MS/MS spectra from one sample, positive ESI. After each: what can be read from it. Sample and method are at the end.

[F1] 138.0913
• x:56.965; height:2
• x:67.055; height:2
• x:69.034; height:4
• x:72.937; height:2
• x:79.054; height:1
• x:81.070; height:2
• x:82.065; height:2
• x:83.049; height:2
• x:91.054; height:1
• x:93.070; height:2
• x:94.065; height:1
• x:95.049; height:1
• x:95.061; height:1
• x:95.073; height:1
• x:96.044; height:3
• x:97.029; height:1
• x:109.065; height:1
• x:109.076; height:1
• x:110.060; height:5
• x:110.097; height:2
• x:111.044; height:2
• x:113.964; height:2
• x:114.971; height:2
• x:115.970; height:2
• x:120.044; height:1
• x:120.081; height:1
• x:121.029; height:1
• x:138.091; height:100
Composition C8H12NO+; not identified further. Confidence 0.96. Elutes at 0.5 min.
Assigned peaks: m/z 67.055 C5H7+ loss of C3H5NO | m/z 69.034 C4H5O+ loss of C4H7N | m/z 79.054 C6H7+ loss of C2H5NO | m/z 81.070 C6H9+ loss of C2H3NO | m/z 82.065 C5H8N+ loss of C3H4O | m/z 83.049 C5H7O+ loss of C3H5N | m/z 91.054 C7H7+ loss of CH5NO | m/z 93.070 C7H9+ loss of CH3NO | m/z 94.065 C6H8N+ loss of C2H4O | m/z 95.049 C6H7O+ loss of C2H5N | m/z 96.044 C5H6NO+ loss of C3H6 | m/z 109.065 C7H9O+ loss of CH3N | m/z 110.060 C6H8NO+ loss of C2H4 | m/z 110.097 C7H12N+ loss of CO | m/z 120.081 C8H10N+ loss of H2O | m/z 138.091 precursor

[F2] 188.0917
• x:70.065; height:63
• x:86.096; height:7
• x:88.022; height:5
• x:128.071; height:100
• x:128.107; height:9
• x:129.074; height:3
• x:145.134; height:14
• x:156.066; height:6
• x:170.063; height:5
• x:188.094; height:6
C8H14NO4+; most likely C8H13NO4 as [M+H]+. No structure assigned. Likely class: Carboxylic acids and derivatives. Confidence 0.94. Elutes at 0.7 min.
Assigned peaks: m/z 70.065 C4H8N+ | m/z 86.096 C5H12N+ | m/z 128.071 C6H10NO2+ loss of C2H4O2 | m/z 156.066 C7H10NO3+ loss of CH4O | m/z 188.094 precursor
Ranked candidates for C8H13NO4 [M+H]+: methyl 1-(2-hydroxyacetyl)pyrrolidine-2-carboxylate, COC(=O)C1CCCN1C(=O)CO: 14% | not listed: 86%

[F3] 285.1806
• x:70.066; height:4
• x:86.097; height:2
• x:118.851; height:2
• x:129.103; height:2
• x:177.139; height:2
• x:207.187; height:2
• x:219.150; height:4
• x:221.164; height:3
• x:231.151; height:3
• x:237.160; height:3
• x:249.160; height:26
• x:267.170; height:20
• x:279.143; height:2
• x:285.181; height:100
C14H25N2O4+; most likely C14H24N2O4 as [M+H]+. No structure assigned. Confidence 0.90. Elutes at 2.0 min.
Assigned peaks: m/z 70.066 C4H8N+ | m/z 86.097 C5H12N+ | m/z 129.103 C6H13N2O+ | m/z 177.139 C11H17N2+ | m/z 219.150 C13H19N2O+ loss of CH6O3 | m/z 221.164 C13H21N2O+ loss of CH2O2 + H2O | m/z 237.160 C13H21N2O2+ loss of CH4O2 | m/z 249.160 C14H21N2O2+ loss of 2 H2O | m/z 267.170 C14H23N2O3+ loss of H2O | m/z 285.181 precursor
Ranked candidates for C14H24N2O4 [M+H]+: CC(C)(C)CCc1cn2c(n1)C(O)C(O)C(O)C2CO: 16% | CCCCCCc1cnc(C(O)C(O)C(O)CO)cn1 (in silico): 3% | not listed: 81%

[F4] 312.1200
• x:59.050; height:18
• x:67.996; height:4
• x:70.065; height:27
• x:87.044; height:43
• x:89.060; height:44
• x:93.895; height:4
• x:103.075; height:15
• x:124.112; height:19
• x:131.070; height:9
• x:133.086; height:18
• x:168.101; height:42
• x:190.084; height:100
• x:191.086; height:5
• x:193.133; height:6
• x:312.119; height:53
C16H19NNaO4+; most likely C16H19NO4 as [M+Na]+. No structure assigned. Likely class: Benzene and substituted derivatives. Confidence 0.94. Elutes at 2.5 min.
Assigned peaks: m/z 59.050 C3H7O+ | m/z 70.065 C4H8N+ | m/z 87.044 C4H7O2+ | m/z 103.075 C5H11O2+ | m/z 124.112 C8H14N+ | m/z 131.070 C6H11O3+ | m/z 168.101 C9H14NO2+ | m/z 190.084 C9H13NNaO2+ | m/z 312.119 precursor
Ranked candidates for C16H19NO4 [M+Na]+: Benzoylecgonine, CN1C2CCC1C(C(=O)O)C(OC(=O)c1ccccc1)C2: 33% | Norcocaine, COC(=O)C1C2CCC(CC1OC(=O)c1ccccc1)N2: 23% | not listed: 44%

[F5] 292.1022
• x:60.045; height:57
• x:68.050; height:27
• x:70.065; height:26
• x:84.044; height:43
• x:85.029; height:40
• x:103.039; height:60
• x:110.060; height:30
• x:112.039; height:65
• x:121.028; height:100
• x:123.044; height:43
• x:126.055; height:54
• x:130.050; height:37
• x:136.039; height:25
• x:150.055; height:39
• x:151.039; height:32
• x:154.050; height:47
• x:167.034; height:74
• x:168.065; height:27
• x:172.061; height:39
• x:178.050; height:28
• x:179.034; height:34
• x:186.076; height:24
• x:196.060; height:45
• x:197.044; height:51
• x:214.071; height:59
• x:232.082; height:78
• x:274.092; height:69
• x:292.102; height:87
[M+H-H2O]+ of N-acetylneuraminate (C11H19NO9); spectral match. CC(O)=NC1C(O)CC(O)(C(=O)O)OC1C(O)C(O)CO. Class: Organooxygen compounds. Elutes at 0.3 min.
Assigned peaks: m/z 60.045 C2H6NO+ | m/z 68.050 C4H6N+ | m/z 84.044 C4H6NO+ | m/z 85.029 C4H5O2+ | m/z 103.039 C4H7O3+ | m/z 110.060 C6H8NO+ | m/z 112.039 C5H6NO2+ | m/z 121.028 C7H5O2+ | m/z 123.044 C7H7O2+ | m/z 126.055 C6H8NO2+ | m/z 130.050 C5H8NO3+ | m/z 136.039 C7H6NO2+ | m/z 150.055 C8H8NO2+ | m/z 151.039 C8H7O3+ | m/z 154.050 C7H8NO3+ | m/z 167.034 C8H7O4+ | m/z 168.065 C8H10NO3+ | m/z 172.061 C7H10NO4+ | m/z 178.050 C9H8NO3+ | m/z 179.034 C9H7O4+ | m/z 186.076 C8H12NO4+ | m/z 196.060 C9H10NO4+ loss of C2H8O4 | m/z 197.044 C9H9O5+ loss of C2H9NO3 | m/z 214.071 C9H12NO5+ loss of C2H6O3 | m/z 232.082 C9H14NO6+ loss of C2H4O2 | m/z 274.092 C11H16NO7+ loss of H2O | m/z 292.102 precursor

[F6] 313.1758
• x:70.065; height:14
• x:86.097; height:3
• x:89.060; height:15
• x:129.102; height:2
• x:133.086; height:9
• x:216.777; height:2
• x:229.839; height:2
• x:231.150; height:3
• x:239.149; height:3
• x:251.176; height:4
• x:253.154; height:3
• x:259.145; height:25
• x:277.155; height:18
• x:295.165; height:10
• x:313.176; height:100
C15H25N2O5+; most likely C15H24N2O5 as [M+H]+. No structure assigned. Confidence 0.82. Elutes at 2.3 min.
Assigned peaks: m/z 70.065 C4H8N+ | m/z 86.097 C5H12N+ | m/z 89.060 C4H9O2+ | m/z 129.102 C6H13N2O+ | m/z 133.086 C6H13O3+ | m/z 231.150 C14H19N2O+ loss of CH6O4 | m/z 251.176 C14H23N2O2+ loss of CH2O3 | m/z 253.154 C13H21N2O3+ loss of C2H4O2 | m/z 259.145 C15H19N2O2+ loss of 3 H2O | m/z 277.155 C15H21N2O3+ loss of 2 H2O | m/z 295.165 C15H23N2O4+ loss of H2O | m/z 313.176 precursor

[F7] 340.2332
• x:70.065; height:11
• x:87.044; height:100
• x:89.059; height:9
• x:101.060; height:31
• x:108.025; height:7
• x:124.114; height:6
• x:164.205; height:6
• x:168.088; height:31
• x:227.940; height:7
C15H34NO7+; most likely C15H30O7 as [M+NH4]+. No structure assigned. Confidence 0.93. Elutes at 2.8 min.
Assigned peaks: m/z 87.044 C4H7O2+ | m/z 89.059 C4H9O2+ | m/z 101.060 C5H9O2+

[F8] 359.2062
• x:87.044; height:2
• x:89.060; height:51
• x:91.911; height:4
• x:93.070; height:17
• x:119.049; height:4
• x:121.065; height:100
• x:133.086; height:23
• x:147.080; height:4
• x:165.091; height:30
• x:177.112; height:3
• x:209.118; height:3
Composition C18H31O7+; not identified further. Likely class: Phenol ethers. Confidence 1.00. Elutes at 3.9 min.
Assigned peaks: m/z 89.060 C4H9O2+ | m/z 93.070 C7H9+ | m/z 121.065 C8H9O+ | m/z 133.086 C6H13O3+ | m/z 147.080 C10H11O+ | m/z 165.091 C10H13O2+

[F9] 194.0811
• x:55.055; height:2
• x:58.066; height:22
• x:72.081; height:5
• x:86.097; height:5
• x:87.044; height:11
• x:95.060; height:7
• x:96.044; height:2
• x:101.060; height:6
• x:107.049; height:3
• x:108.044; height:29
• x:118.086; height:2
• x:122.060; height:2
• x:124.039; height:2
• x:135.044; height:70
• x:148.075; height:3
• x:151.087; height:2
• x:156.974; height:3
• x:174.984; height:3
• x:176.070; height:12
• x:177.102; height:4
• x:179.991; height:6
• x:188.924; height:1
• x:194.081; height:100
Composition C10H12NO3+; not identified further. Confidence 0.98. Elutes at 0.3 min.
Assigned peaks: m/z 58.066 C3H8N+ | m/z 87.044 C4H7O2+ | m/z 101.060 C5H9O2+ loss of C5H3NO | m/z 107.049 C7H7O+ loss of C3H5NO2 | m/z 108.044 C6H6NO+ loss of C4H6O2 | m/z 135.044 C8H7O2+ loss of C2H5NO | m/z 148.075 C9H10NO+ loss of CH2O2 | m/z 176.070 C10H10NO2+ loss of H2O | m/z 194.081 precursor

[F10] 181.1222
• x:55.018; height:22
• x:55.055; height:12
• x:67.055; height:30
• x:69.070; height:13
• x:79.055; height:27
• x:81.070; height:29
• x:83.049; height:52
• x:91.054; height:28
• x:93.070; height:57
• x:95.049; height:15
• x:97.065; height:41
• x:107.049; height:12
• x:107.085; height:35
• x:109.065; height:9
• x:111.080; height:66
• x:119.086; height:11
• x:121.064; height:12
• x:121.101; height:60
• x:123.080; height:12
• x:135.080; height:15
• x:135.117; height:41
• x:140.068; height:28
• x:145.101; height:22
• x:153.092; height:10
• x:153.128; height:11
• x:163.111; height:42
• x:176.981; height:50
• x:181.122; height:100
Composition C11H17O2+; not identified further. Confidence 1.00. Elutes at 3.5 min.
Assigned peaks: m/z 55.018 C3H3O+ | m/z 55.055 C4H7+ | m/z 67.055 C5H7+ | m/z 69.070 C5H9+ | m/z 79.055 C6H7+ | m/z 81.070 C6H9+ | m/z 83.049 C5H7O+ loss of C6H10O | m/z 91.054 C7H7+ loss of C4H10O2 | m/z 93.070 C7H9+ loss of C4H8O2 | m/z 95.049 C6H7O+ loss of C5H10O | m/z 97.065 C6H9O+ loss of C5H8O | m/z 107.049 C7H7O+ loss of C4H10O | m/z 107.085 C8H11+ loss of C3H6O2 | m/z 109.065 C7H9O+ loss of C4H8O | m/z 111.080 C7H11O+ loss of C4H6O | m/z 119.086 C9H11+ loss of C2H6O2 | m/z 121.064 C8H9O+ loss of C3H8O | m/z 121.101 C9H13+ loss of C2H4O2 | m/z 123.080 C8H11O+ loss of C3H6O | m/z 135.080 C9H11O+ loss of C2H6O | m/z 135.117 C10H15+ loss of CH2O2 | m/z 145.101 C11H13+ loss of 2 H2O | m/z 153.092 C9H13O2+ loss of C2H4 | m/z 153.128 C10H17O+ loss of CO | m/z 163.111 C11H15O+ loss of H2O | m/z 181.122 precursor

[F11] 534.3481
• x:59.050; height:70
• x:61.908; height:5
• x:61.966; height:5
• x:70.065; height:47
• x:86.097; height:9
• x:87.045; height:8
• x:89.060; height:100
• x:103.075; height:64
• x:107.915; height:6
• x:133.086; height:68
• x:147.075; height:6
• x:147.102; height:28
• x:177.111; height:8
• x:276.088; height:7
Composition C23H52NO12+; not identified further. Likely class: Organooxygen compounds. Confidence 0.99. Elutes at 3.2 min.
Assigned peaks: m/z 59.050 C3H7O+ | m/z 87.045 C4H7O2+ | m/z 89.060 C4H9O2+ | m/z 103.075 C5H11O2+ | m/z 133.086 C6H13O3+ | m/z 147.102 C7H15O3+ | m/z 177.111 C8H17O4+

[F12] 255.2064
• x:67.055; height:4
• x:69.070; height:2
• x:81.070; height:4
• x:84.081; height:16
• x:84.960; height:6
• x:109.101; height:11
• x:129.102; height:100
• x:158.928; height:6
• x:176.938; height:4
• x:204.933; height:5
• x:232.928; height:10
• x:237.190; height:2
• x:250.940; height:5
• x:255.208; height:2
Composition C14H27N2O2+; not identified further. Likely class: Carboxylic acids and derivatives. Confidence 0.99. Elutes at 4.5 min.
Assigned peaks: m/z 67.055 C5H7+ | m/z 81.070 C6H9+ | m/z 84.081 C5H10N+ | m/z 109.101 C8H13+ | m/z 129.102 C6H13N2O+ | m/z 255.208 precursor

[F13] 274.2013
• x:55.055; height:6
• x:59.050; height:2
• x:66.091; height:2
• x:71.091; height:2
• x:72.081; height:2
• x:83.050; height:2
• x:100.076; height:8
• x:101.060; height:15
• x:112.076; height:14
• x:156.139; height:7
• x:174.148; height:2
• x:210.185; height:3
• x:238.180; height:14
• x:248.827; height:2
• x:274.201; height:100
Composition C14H28NO4+; not identified further. Likely class: Fatty Acyls. Confidence 1.00. Elutes at 2.7 min.
Assigned peaks: m/z 55.055 C4H7+ | m/z 59.050 C3H7O+ | m/z 72.081 C4H10N+ | m/z 83.050 C5H7O+ | m/z 100.076 C5H10NO+ | m/z 101.060 C5H9O2+ | m/z 112.076 C6H10NO+ | m/z 156.139 C9H18NO+ | m/z 174.148 C9H20NO2+ | m/z 210.185 C13H24NO+ loss of CH2O2 + H2O | m/z 238.180 C14H24NO2+ loss of 2 H2O | m/z 274.201 precursor

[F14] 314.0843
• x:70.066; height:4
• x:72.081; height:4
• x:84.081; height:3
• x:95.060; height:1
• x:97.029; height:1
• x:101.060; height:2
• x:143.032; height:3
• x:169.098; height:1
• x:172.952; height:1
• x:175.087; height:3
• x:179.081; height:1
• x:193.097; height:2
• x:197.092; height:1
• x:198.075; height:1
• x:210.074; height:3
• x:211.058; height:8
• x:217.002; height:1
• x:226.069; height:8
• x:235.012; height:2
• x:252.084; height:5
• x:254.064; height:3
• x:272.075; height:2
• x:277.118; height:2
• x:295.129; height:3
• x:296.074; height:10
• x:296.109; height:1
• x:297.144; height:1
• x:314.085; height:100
Composition C11H17NNaO8+; not identified further. Confidence 0.91. Elutes at 0.3 min.
Assigned peaks: m/z 70.066 C4H8N+ | m/z 72.081 C4H10N+ | m/z 84.081 C5H10N+ | m/z 97.029 C5H5O2+ | m/z 101.060 C5H9O2+ | m/z 143.032 C4H8NaO4+ | m/z 198.075 C9H12NO4+ | m/z 210.074 C8H13NNaO4+ | m/z 211.058 C8H12NaO5+ | m/z 226.069 C8H13NNaO5+ loss of C3H4O3 | m/z 252.084 C10H15NNaO5+ loss of CH2O3 | m/z 254.064 C9H13NNaO6+ loss of C2H4O2 | m/z 272.075 C9H15NNaO7+ loss of C2H2O | m/z 296.074 C11H15NNaO7+ loss of H2O | m/z 314.085 precursor

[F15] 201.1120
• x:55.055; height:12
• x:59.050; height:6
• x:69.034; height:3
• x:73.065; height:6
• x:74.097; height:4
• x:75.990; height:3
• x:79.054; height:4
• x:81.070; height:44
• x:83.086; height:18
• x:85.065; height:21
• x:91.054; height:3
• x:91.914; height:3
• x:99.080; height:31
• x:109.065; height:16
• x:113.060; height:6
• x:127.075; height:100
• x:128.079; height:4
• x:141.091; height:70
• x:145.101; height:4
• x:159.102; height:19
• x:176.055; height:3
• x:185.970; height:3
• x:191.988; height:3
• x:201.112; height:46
Composition C10H17O4+; not identified further. Confidence 0.99. Elutes at 4.0 min.
Assigned peaks: m/z 55.055 C4H7+ | m/z 59.050 C3H7O+ | m/z 73.065 C4H9O+ | m/z 79.054 C6H7+ | m/z 81.070 C6H9+ | m/z 83.086 C6H11+ | m/z 85.065 C5H9O+ | m/z 99.080 C6H11O+ | m/z 109.065 C7H9O+ loss of C3H8O3 | m/z 113.060 C6H9O2+ loss of C4H8O2 | m/z 127.075 C7H11O2+ loss of C3H6O2 | m/z 141.091 C8H13O2+ loss of C2H4O2 | m/z 159.102 C8H15O3+ loss of C2H2O | m/z 201.112 precursor

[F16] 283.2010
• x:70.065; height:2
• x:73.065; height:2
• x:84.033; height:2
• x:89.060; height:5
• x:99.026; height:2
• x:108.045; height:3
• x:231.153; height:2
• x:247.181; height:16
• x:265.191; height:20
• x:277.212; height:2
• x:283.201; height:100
C15H27N2O3+; most likely C15H26N2O3 as [M+H]+. No structure assigned. Confidence 0.86. Elutes at 2.6 min.
Assigned peaks: m/z 70.065 C4H8N+ | m/z 73.065 C4H9O+ | m/z 108.045 C6H6NO+ | m/z 247.181 C15H23N2O+ loss of 2 H2O | m/z 265.191 C15H25N2O2+ loss of H2O | m/z 283.201 precursor
Ranked candidates for C15H26N2O3 [M+H]+: Cadiamine, OCC1CC(C2CCCC(O)=N2)CN2CCC(O)CC12: 12% | not listed: 88%

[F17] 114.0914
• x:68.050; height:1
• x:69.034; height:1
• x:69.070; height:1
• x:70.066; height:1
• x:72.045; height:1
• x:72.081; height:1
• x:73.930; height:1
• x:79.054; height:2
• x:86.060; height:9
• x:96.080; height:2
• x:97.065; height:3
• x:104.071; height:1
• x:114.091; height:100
Composition C6H12NO+; not identified further. Confidence 1.00. Elutes at 11.7 min.
Assigned peaks: m/z 68.050 C4H6N+ loss of C2H6O | m/z 69.034 C4H5O+ loss of C2H7N | m/z 69.070 C5H9+ loss of CH3NO | m/z 70.066 C4H8N+ loss of C2H4O | m/z 72.045 C3H6NO+ loss of C3H6 | m/z 72.081 C4H10N+ loss of C2H2O | m/z 79.054 C6H7+ loss of H2O + NH3 | m/z 86.060 C4H8NO+ loss of C2H4 | m/z 96.080 C6H10N+ loss of H2O | m/z 97.065 C6H9O+ loss of NH3 | m/z 114.091 precursor

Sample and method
Organism or sample type: Homo sapiens
Instrument: Q Exactive
Study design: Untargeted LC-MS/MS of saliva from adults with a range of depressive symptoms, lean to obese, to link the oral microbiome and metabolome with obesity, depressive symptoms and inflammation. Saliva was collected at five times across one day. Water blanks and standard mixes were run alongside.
Time: 12:00 h
Extract: 80% methanol
Material: saliva
Dataset: SEED - Saliva Dataset
